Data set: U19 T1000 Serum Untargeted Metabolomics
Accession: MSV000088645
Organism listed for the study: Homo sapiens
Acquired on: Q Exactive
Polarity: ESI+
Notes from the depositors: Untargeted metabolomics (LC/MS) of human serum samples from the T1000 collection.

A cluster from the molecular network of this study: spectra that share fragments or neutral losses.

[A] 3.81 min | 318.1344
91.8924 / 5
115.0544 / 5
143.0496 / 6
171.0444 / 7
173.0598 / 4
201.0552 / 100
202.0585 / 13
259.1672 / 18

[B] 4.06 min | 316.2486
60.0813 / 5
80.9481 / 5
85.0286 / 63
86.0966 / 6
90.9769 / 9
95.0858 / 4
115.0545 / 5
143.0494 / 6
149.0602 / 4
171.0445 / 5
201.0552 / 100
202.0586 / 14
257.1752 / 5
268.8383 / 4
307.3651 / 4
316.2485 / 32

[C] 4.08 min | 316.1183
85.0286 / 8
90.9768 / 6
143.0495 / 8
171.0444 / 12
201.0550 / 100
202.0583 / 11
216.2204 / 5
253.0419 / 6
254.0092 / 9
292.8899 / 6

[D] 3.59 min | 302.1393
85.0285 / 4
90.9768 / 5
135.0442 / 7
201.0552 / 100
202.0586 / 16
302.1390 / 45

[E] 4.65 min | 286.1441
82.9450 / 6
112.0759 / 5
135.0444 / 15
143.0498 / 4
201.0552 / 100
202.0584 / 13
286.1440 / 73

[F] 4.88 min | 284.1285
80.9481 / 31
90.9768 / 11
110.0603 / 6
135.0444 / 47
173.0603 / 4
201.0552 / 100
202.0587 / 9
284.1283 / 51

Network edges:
D = E +O (15.9952)
E = F +H2 (2.0156)
A = E +O2 (31.9903)
C = D +O -H2 (13.9791)
B = D +H14 (14.1093)

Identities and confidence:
E: Putatively Piperine (C17H19NO3, [M+H]+): O1COc2ccc(C=CC=CC(=O)N3CCCCC3)cc21
D: Ion formula C17H20NO4+; adduct and structure open. Likely class: Benzodioxoles.
F: Ion formula C17H18NO3+; adduct and structure open. Likely class: Benzodioxoles.
A: Ion formula C17H20NO5+; adduct and structure open.
C: Ion formula C17H18NO5+; adduct and structure open.
B: Fragments are those of a acylcarnitine. Mass fits CAR 10:0, C17H33NO4, as [M+H]+. The spectrum gives chain length, not branching or attachment site.
